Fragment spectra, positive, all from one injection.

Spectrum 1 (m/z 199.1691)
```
* 163.148,100 <C12H19+>
* 83.086,86 <C6H11+>
* 97.101,66 <C7H13+>
* 107.085,57 <C8H11+>
* 81.070,43 <C6H9+>
* 181.159,37 <C12H21O+>
* 121.101,35 <C9H13+>
* 95.086,31 <C7H11+>
* 93.070,26 <C7H9+>
* 97.065,23 <C6H9O+>
* 111.080,22 <C7H11O+>
* 125.096,20 <C8H13O+>
* 100.076,16
* 135.117,15 <C10H15+>
* 123.117,13 <C9H15+>
* 109.101,12 <C8H13+>
* 85.101,10 <C6H13+>
* 79.054,9 <C6H7+>
```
[M+H]+ of C12H22O2: 5-Dodecanolide, CCCCCCCC1CCCC(=O)O1, or an isomer much like it. Class: Lactones. Estimated probability 0.95. Eluted at 5.6 min.
Chance of each structure for C12H22O2 [M+H]+: 5-Dodecanolide, CCCCCCCC1CCCC(=O)O1, p=35%; gamma-Dodecalactone, CCCCCCCCC1CCC(=O)O1, p=5%; 7-Hexyloxepan-2-one, CCCCCCC1CCCCC(=O)O1, p=5%; none of these, p=55%

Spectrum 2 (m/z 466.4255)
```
* 466.426,100 <precursor>
* 366.337,72 <C23H44NO2+>
* 309.279,48 <C20H37O2+>
* 102.091,19 <C5H12NO+>
* 326.306,10 <C20H40NO2+>
* 185.999,6
* 85.065,5 <C5H9O+>
* 123.117,5 <C9H15+>
* 84.081,4 <C5H10N+>
* 171.102,3 <C9H15O3+>
* 81.070,3 <C6H9+>
* 95.086,2
* 83.086,2
* 184.170,2
```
C29H56NO3+; most likely C29H55NO3 as [M+H]+. No structure assigned. Class: Fatty Acyls. Estimated probability 0.97. Eluted at 5.9 min.
Chance of each structure for C29H55NO3 [M+H]+: CCCCCCCCC=CCCCCCCCC(=O)OCCN1C(C)(C)CC(O)CC1(C)C (in silico), p=17%; none of these, p=83%

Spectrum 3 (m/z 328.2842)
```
* 90.055,100 <C3H8NO2+>
* 175.016,15
* 231.078,11
* 95.086,6 <C7H11+>
* 109.101,4 <C8H13+>
* 85.101,4 <C6H13+>
* 81.070,3 <C6H9+>
* 83.086,2 <C6H11+>
* 97.101,2 <C7H13+>
```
Level 3: C19H37NO3 | [M+H]+ | Ala-C16:0 or isomer | CCCCCCCCCCCCCCCC(=O)NC(C)C(=O)O Branching and double-bond position are not determined by this spectrum. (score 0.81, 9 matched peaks). Eluted at 6.1 min.

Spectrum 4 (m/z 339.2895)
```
* 95.086,100 <C7H11+>
* 81.070,76 <C6H9+>
* 109.101,75 <C8H13+>
* 83.086,56 <C6H11+>
* 121.101,55 <C9H13+>
* 97.101,53 <C7H13+>
* 135.117,46 <C10H15+>
* 123.117,44 <C9H15+>
* 265.252,37 <C18H33O+>
* 107.086,29 <C8H11+>
* 149.133,27 <C11H17+>
* 137.133,24 <C10H17+>
* 163.148,22 <C12H19+>
* 111.117,21 <C8H15+>
* 247.242,21 <C18H31+>
* 93.070,20 <C7H9+>
* 151.149,15 <C11H19+>
* 177.162,12
```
Composition C21H39O3+; not identified further. Class: Glycerolipids. Estimated probability 1.00. Eluted at 6.4 min.

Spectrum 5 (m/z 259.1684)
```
* 259.169,100 <precursor>
* 203.107,42 <C13H15O2+>
* 188.083,10 <C12H12O2+•>
* 175.112,4 <C12H15O+>
* 161.096,1
* 185.097,1
* 157.101,1
```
Composition C17H23O2+; not identified further. May be an in-source fragment. Estimated probability 0.99. Eluted at 6.4 min.

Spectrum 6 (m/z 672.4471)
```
* 265.107,100 <C14H17O5+>
* 321.170,29 <C18H25O5+>
* 235.097,19 <C13H15O4+>
* 107.049,19 <C7H7O+>
* 431.170,17 <C23H27O8+>
* 219.175,14 <C15H23O+>
* 149.060,13 <C9H9O2+>
* 163.112,11 <C11H15O+>
* 159.065,11 <C7H11O4+>
* 487.233,4 <C27H35O8+>
* 413.160,3
* 205.122,2
```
C39H62NO8+; most likely C39H58O8 as [M+NH4]+. No structure assigned. Class: Benzene and substituted derivatives. Estimated probability 0.90. Eluted at 6.7 min.

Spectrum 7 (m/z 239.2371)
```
* 95.086,100 <C7H11+>
* 81.070,60 <C6H9+>
* 85.101,59 <C6H13+>
* 109.101,43 <C8H13+>
* 83.086,35 <C6H11+>
* 97.101,18 <C7H13+>
* 123.117,14 <C9H15+>
* 79.055,4
* 93.070,3
```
Composition C16H31O+; not identified further. Class: Fatty Acyls. Estimated probability 1.00. Eluted at 6.7 min.

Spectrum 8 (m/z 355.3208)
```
* 95.086,100 <C7H11+>
* 97.101,66 <C7H13+>
* 81.070,63 <C6H9+>
* 83.086,63 <C6H11+>
* 109.101,52 <C8H13+>
* 85.101,45 <C6H13+>
* 123.117,25 <C9H15+>
* 111.117,25 <C8H15+>
* 308.900,18
* 137.133,17 <C10H17+>
* 121.101,15 <C9H13+>
* 239.237,14 <C16H31O+>
* 125.133,13 <C9H17+>
* 93.070,11 <C7H9+>
* 135.117,10 <C10H15+>
* 149.133,10 <C11H17+>
* 133.101,10 <C10H13+>
* 147.116,10 <C11H15+>
```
Composition C22H43O3+; not identified further. Estimated probability 0.99. Eluted at 6.8 min.

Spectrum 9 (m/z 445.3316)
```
* 445.331,100 <precursor>
* 109.101,28 <C8H13+>
* 95.086,25 <C7H11+>
* 401.305,21 <C26H41O3+>
* 81.070,18 <C6H9+>
* 123.117,18 <C9H15+>
* 121.101,13 <C9H13+>
* 427.359,13
* 83.086,13 <C6H11+>
* 135.117,13 <C10H15+>
* 107.086,12 <C8H11+>
* 93.070,10 <C7H9+>
* 119.086,9 <C9H11+>
* 133.101,5 <C10H13+>
* 161.132,5 <C12H17+>
* 97.102,5 <C7H13+>
* 145.101,5 <C11H13+>
* 149.132,5 <C11H17+>
```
Level 4: C28H45O4+. Eluted at 7.0 min.

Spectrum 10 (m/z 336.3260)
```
* 95.086,100 <C7H11+>
* 336.326,97 <precursor>
* 109.101,73 <C8H13+>
* 81.070,66 <C6H9+>
* 319.300,65 <C22H39O+>
* 97.101,54 <C7H13+>
* 83.086,49 <C6H11+>
* 123.117,37 <C9H15+>
* 121.101,34 <C9H13+>
* 135.117,30 <C10H15+>
* 93.070,27 <C7H9+>
* 301.289,26 <C22H37+>
* 133.101,14 <C10H13+>
* 149.133,12 <C11H17+>
* 111.117,12 <C8H15+>
* 107.086,11 <C8H11+>
* 147.117,11 <C11H15+>
* 97.065,8 <C6H9O+>
```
Composition C22H42NO+; not identified further. Estimated probability 0.99. Eluted at 7.0 min.

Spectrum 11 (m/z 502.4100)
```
* 467.374,100 <C28H51O5+>
* 313.274,73 <C19H37O3+>
* 229.144,58 <C12H21O4+>
* 109.101,56 <C8H13+>
* 173.117,22 <C9H17O3+>
* 95.086,16 <C7H11+>
* 81.070,12 <C6H9+>
* 155.107,8 <C9H15O2+>
* 119.086,8 <C9H11+>
* 83.086,8 <C6H11+>
* 123.117,6 <C9H15+>
* 85.101,5 <C6H13+>
* 97.101,5 <C7H13+>
* 137.096,4 <C9H13O+>
* 239.237,4
```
Ion formula probably C28H56NO6+. Eluted at 7.2 min.

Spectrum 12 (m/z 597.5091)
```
* 263.237,100 <C18H31O+>
* 97.101,92 <C7H13+>
* 245.226,88 <C18H29+>
* 83.086,72 <C6H11+>
* 95.086,67 <C7H11+>
* 81.070,56 <C6H9+>
* 111.117,51 <C8H15+>
* 109.101,50 <C8H13+>
* 147.117,36 <C11H15+>
* 123.117,35 <C9H15+>
* 161.133,33 <C12H17+>
* 175.148,31 <C13H19+>
* 121.101,30 <C9H13+>
* 299.258,30 <C18H35O3+>
* 133.101,29 <C10H13+>
* 149.133,28 <C11H17+>
* 135.117,26 <C10H15+>
* 163.148,26 <C12H19+>
```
Composition C36H69O6+; not identified further. Class: Fatty Acyls. Estimated probability 0.92. Eluted at 7.2 min.

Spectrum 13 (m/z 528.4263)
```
* 493.389,100 <C30H53O5+>
* 229.144,65 <C12H21O4+>
* 339.290,62 <C21H39O3+>
* 109.101,59 <C8H13+>
* 173.117,22 <C9H17O3+>
* 95.086,16 <C7H11+>
* 81.070,12 <C6H9+>
* 155.107,11 <C9H15O2+>
* 83.086,10 <C6H11+>
* 121.101,9 <C9H13+>
* 97.101,7 <C7H13+>
* 135.117,6 <C10H15+>
* 265.252,5 <C18H33O+>
* 93.070,5 <C7H9+>
* 149.133,4 <C11H17+>
* 119.086,4 <C9H11+>
* 137.096,4
* 111.117,4
```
C30H58NO6+; most likely C30H54O6 as [M+NH4]+. No structure assigned. Estimated probability 1.00. Eluted at 7.2 min.

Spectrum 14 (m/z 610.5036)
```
* 277.216,100 <C18H29O2+>
* 295.227,48 <C18H31O3+>
* 173.118,35 <C9H17O3+>
* 109.101,30 <C8H13+>
* 81.070,29 <C6H9+>
* 95.086,24 <C7H11+>
* 93.070,20 <C7H9+>
* 121.101,19 <C9H13+>
* 107.086,17 <C8H11+>
* 133.101,15 <C10H13+>
* 263.237,15 <C18H31O+>
* 161.133,13 <C12H17+>
* 149.133,13 <C11H17+>
* 79.054,13 <C6H7+>
* 111.081,13 <C7H11O+>
* 155.107,13 <C9H15O2+>
* 135.117,12 <C10H15+>
* 147.117,12 <C11H15+>
```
C36H68NO6+; most likely C36H64O6 as [M+NH4]+. No structure assigned. Class: Fatty Acyls. Estimated probability 0.96. Eluted at 7.3 min.

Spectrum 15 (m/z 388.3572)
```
* 105.070,100 <C8H9+>
* 388.358,90 <precursor>
* 122.096,67 <C8H12N+>
* 95.086,3 <C7H11+>
* 85.101,3 <C6H13+>
* 343.302,2
```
[M+H]+ of C26H45NO; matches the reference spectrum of CCCCCCCCCCCCCCCCCC(=O)NCCc1ccccc1. Chain isomers are possible. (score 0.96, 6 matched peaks). Eluted at 7.4 min.

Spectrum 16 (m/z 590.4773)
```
* 308.222,100 <C18H30NO3+>
* 246.222,57 <C17H28N+>
* 290.211,42 <C18H28NO2+>
* 590.478,28 <precursor>
* 163.136,11 <C11H17N+•>
* 120.081,10 <C8H10N+>
* 176.143,8 <C12H18N+>
* 292.227,7 <C18H30NO2+>
* 81.070,4
* 190.159,4
* 95.086,3
* 572.468,3
* 83.086,3
* 97.101,3
```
Composition C36H64NO5+; not identified further. Estimated probability 0.93. Eluted at 7.5 min.

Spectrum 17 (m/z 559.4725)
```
* 95.086,100 <C7H11+>
* 559.473,94 <precursor>
* 81.070,84 <C6H9+>
* 279.232,78 <C18H31O2+>
* 109.101,70 <C8H13+>
* 135.117,45 <C10H15+>
* 83.086,45 <C6H11+>
* 97.101,44 <C7H13+>
* 121.101,44 <C9H13+>
* 107.085,42 <C8H11+>
* 123.117,42 <C9H15+>
* 277.216,38 <C18H29O2+>
* 93.070,29 <C7H9+>
* 149.133,29 <C11H17+>
* 147.117,27 <C11H15+>
* 119.086,24 <C9H11+>
* 137.133,23 <C10H17+>
* 79.054,22 <C6H7+>
```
Ion formula probably C36H63O4+. Estimated probability 0.82. Eluted at 7.5 min.

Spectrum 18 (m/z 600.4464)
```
* 313.273,100 <C19H37O3+>
* 197.081,55 <C10H13O4+>
* 169.086,50 <C9H13O3+>
* 565.410,22 <C33H57O7+>
* 95.086,7 <C7H11+>
* 87.081,6 <C5H11O+>
* 327.179,5 <C17H27O6+>
* 85.101,5 <C6H13+>
* 253.143,5 <C14H21O4+>
* 81.070,4 <C6H9+>
* 109.101,4
* 83.086,3
* 167.107,3
* 115.075,3
* 97.101,2
* 207.138,2
```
C33H62NO8+; most likely C33H58O8 as [M+NH4]+. No structure assigned. Estimated probability 0.98. Eluted at 7.6 min.

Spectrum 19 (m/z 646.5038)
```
* 628.493,100 <C39H66NO5+>
* 292.227,73 <C18H30NO2+>
* 81.070,56 <C6H9+>
* 337.273,53 <C21H37O3+>
* 199.133,34 <C11H19O3+>
* 140.143,31 <C9H18N+>
* 95.086,23 <C7H11+>
* 79.054,22 <C6H7+>
* 97.101,18 <C7H13+>
* 125.096,15 <C8H13O+>
* 107.085,15 <C8H11+>
* 109.101,12 <C8H13+>
* 646.503,11 <precursor>
* 274.216,11 <C18H28NO+>
* 93.070,10 <C7H9+>
* 150.128,9 <C10H16N+>
* 83.086,8 <C6H11+>
* 461.363,7 <C29H49O4+>
```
C39H68NO6+; most likely C39H67NO6 as [M+H]+. No structure assigned. Estimated probability 0.83. Eluted at 7.7 min.

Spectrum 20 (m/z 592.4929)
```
* 292.227,100 <C18H30NO2+>
* 140.143,30 <C9H18N+>
* 81.070,25 <C6H9+>
* 150.128,15 <C10H16N+>
* 125.096,14 <C8H13O+>
* 310.237,13 <C18H32NO3+>
* 574.483,11 <C36H64NO4+>
* 95.086,10 <C7H11+>
* 83.086,8 <C6H11+>
* 97.101,8 <C7H13+>
* 274.216,8 <C18H28NO+>
* 178.159,6 <C12H20N+>
* 109.101,6 <C8H13+>
* 107.086,5 <C8H11+>
* 94.065,3
* 79.054,3
* 275.201,3
* 105.070,3
```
Composition C36H66NO5+; not identified further. Estimated probability 0.96. Eluted at 7.7 min.

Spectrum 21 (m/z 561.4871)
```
* 279.232,100 <C18H31O2+>
* 95.086,74 <C7H11+>
* 81.070,71 <C6H9+>
* 109.101,53 <C8H13+>
* 123.117,33 <C9H15+>
* 83.086,24 <C6H11+>
* 97.101,23 <C7H13+>
* 137.133,18 <C10H17+>
* 121.101,16 <C9H13+>
* 561.487,16 <precursor>
* 135.117,14 <C10H15+>
* 107.085,14 <C8H11+>
* 93.070,13 <C7H9+>
* 161.133,13 <C12H17+>
* 149.133,13 <C11H17+>
* 263.237,12 <C18H31O+>
* 245.226,12 <C18H29+>
* 163.148,11 <C12H19+>
```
Composition C36H65O4+; not identified further. Class: Fatty Acyls. Estimated probability 1.00. Eluted at 7.7 min.

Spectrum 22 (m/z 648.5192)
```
* 630.509,100 <C39H68NO5+>
* 278.175,49 <C16H24NO3+>
* 194.154,47 <C12H20NO+>
* 81.070,41 <C6H9+>
* 95.086,39 <C7H11+>
* 83.086,32 <C6H11+>
* 177.127,31 <C12H17O+>
* 339.290,31 <C21H39O3+>
* 93.070,30 <C7H9+>
* 613.482,25 <C39H65O5+>
* 79.054,24 <C6H7+>
* 109.101,21 <C8H13+>
* 277.216,21 <C18H29O2+>
* 107.085,21 <C8H11+>
* 135.117,18 <C10H15+>
* 222.149,17 <C13H20NO2+>
* 121.101,17 <C9H13+>
* 97.101,17 <C7H13+>
```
C39H70NO6+; most likely C39H69NO6 as [M+H]+. No structure assigned. Estimated probability 0.73. Eluted at 7.8 min.

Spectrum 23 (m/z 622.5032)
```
* 604.494,100 <C37H66NO5+>
* 277.216,98 <C18H29O2+>
* 295.226,26 <C18H31O3+>
* 81.070,22 <C6H9+>
* 313.274,21 <C19H37O3+>
* 194.154,20 <C12H20NO+>
* 95.086,19 <C7H11+>
* 109.101,15 <C8H13+>
* 278.174,15 <C16H24NO3+>
* 177.128,15 <C12H17O+>
* 93.070,13 <C7H9+>
* 83.086,12 <C6H11+>
* 292.227,11 <C18H30NO2+>
* 79.054,9 <C6H7+>
* 85.101,8 <C6H13+>
* 97.101,8 <C7H13+>
* 91.054,8 <C7H7+>
* 149.133,8 <C11H17+>
```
Ion formula probably C37H68NO6+. This ion alone may not settle the call. Estimated probability 0.65. Eluted at 7.8 min.

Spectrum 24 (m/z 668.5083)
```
* 237.112,100 <C13H17O4+>
* 341.305,90 <C21H41O3+>
* 633.473,67 <C38H65O7+>
* 209.117,63 <C12H17O3+>
* 293.174,27 <C17H25O4+>
* 181.050,13 <C9H9O4+>
* 191.107,11 <C12H15O2+>
* 577.412,9
* 95.086,6 <C7H11+>
* 367.212,6 <C20H31O6+>
* 153.055,6 <C8H9O3+>
* 81.070,6 <C6H9+>
* 219.102,5 <C13H15O3+>
* 311.149,5 <C16H23O6+>
* 85.101,5 <C6H13+>
* 265.180,4
* 83.086,4
* 109.101,3
```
C38H70NO8+; most likely C38H66O8 as [M+NH4]+. No structure assigned. Class: Glycerolipids. Estimated probability 0.95. Eluted at 7.8 min.

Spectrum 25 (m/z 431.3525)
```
* 167.070,100 <C9H11O3+>
* 151.076,24 <C9H11O2+>
* 207.102,19 <C12H15O3+>
* 193.086,11 <C11H13O3+>
* 95.085,9 <C7H11+>
* 179.070,9 <C10H11O3+>
* 165.091,9 <C10H13O2+>
* 221.118,9 <C13H17O3+>
* 85.101,9 <C6H13+>
* 181.086,8 <C10H13O3+>
* 177.091,8 <C11H13O2+>
* 189.091,8 <C12H13O2+>
* 81.070,7 <C6H9+>
* 203.107,6 <C13H15O2+>
* 109.101,6 <C8H13+>
* 413.338,6
* 175.076,4
* 159.081,3
```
Composition C28H47O3+; not identified further. Class: Prenol lipids. Estimated probability 0.99. Eluted at 7.9 min.

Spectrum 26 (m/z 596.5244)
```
* 279.232,100 <C18H31O2+>
* 297.242,70 <C18H33O3+>
* 261.221,24 <C18H29O+>
* 81.070,22 <C6H9+>
* 310.310,22 <C20H40NO+>
* 282.279,22 <C18H36NO+>
* 95.086,21 <C7H11+>
* 121.101,15 <C9H13+>
* 109.101,12 <C8H13+>
* 123.117,10 <C9H15+>
* 565.567,9
* 309.326,8
* 139.112,7 <C9H15O+>
* 243.210,7 <C18H27+>
* 107.085,7 <C8H11+>
* 281.296,6
* 147.117,6 <C11H15+>
* 93.070,6 <C7H9+>
```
Composition C36H70NO5+; not identified further. Estimated probability 0.95. Eluted at 8.0 min.

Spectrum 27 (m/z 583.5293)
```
* 265.252,100 <C18H33O+>
* 247.242,55 <C18H31+>
* 283.263,35 <C18H35O2+>
* 135.117,32 <C10H15+>
* 95.086,31 <C7H11+>
* 97.101,27 <C7H13+>
* 149.133,25 <C11H17+>
* 83.086,25 <C6H11+>
* 81.070,25 <C6H9+>
* 121.101,22 <C9H13+>
* 109.101,19 <C8H13+>
* 85.101,18 <C6H13+>
* 163.148,18 <C12H19+>
* 139.112,15 <C9H15O+>
* 177.164,14 <C13H21+>
* 107.086,14 <C8H11+>
* 529.497,13 <C36H65O2+>
* 153.127,12 <C10H17O+>
```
C36H71O5+; most likely C36H70O5 as [M+H]+. No structure assigned. Estimated probability 0.93. Eluted at 8.1 min.
Chance of each structure for C36H70O5 [M+H]+: 12-(12-hydroxyoctadecanoyloxy)octadecanoic acid, CCCCCCC(O)CCCCCCCCCCC(=O)OC(CCCCCC)CCCCCCCCCCC(=O)O, p=17%; 12-(7-hydroxyoctadecanoyloxy)octadecanoic acid, CCCCCCCCCCCC(O)CCCCCC(=O)OC(CCCCCC)CCCCCCCCCCC(=O)O, p=5%; 8-hydroxyoctadecanoyl 8-hydroxyoctadecanoate, CCCCCCCCCCC(O)CCCCCCC(=O)OC(=O)CCCCCCC(O)CCCCCCCCCC, p=3%; none of these, p=75%

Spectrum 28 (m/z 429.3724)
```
* 165.091,100 <C10H13O2+>
* 429.372,40 <precursor>
* 163.112,20 <C11H15O+>
* 191.107,11 <C12H15O2+>
* 205.122,11 <C13H17O2+>
* 149.096,9 <C10H13O+>
* 177.091,8 <C11H13O2+>
* 175.112,7 <C12H15O+>
* 219.138,6 <C14H19O2+>
* 85.101,6 <C6H13+>
* 81.070,4 <C6H9+>
* 95.085,4 <C7H11+>
* 109.101,4
* 233.153,3
* 201.128,3
* 411.361,3
* 159.116,3
* 401.341,3
```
Composition C29H49O2+; not identified further. Class: Prenol lipids. Estimated probability 0.99. Eluted at 8.2 min.

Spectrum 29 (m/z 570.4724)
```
* 271.190,100 <C15H27O4+>
* 465.394,50 <C29H53O4+>
* 409.331,39 <C25H45O4+>
* 127.112,34 <C8H15O+>
* 109.101,20 <C8H13+>
* 95.085,17 <C7H11+>
* 81.070,13 <C6H9+>
* 299.222,12 <C17H31O4+>
* 83.086,11 <C6H11+>
* 552.534,11
* 97.101,9 <C7H13+>
* 135.117,9 <C10H15+>
* 121.101,8 <C9H13+>
* 437.361,8 <C27H49O4+>
* 327.253,7 <C19H35O4+>
* 265.253,6 <C18H33O+>
* 353.269,6 <C21H37O4+>
* 381.299,6 <C23H41O4+>
```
[M+NH4]+ of TG 30:1, C33H60O6 (rule-based lipid annotation). Eluted at 8.2 min.

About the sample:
Species: Homo sapiens
MS platform: Q Exactive
Study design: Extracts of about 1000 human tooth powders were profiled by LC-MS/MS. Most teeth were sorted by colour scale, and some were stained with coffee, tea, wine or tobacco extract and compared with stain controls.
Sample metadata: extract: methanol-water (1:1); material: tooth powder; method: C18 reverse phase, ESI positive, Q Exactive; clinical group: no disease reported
Study: phase2 1000 teeth
MassIVE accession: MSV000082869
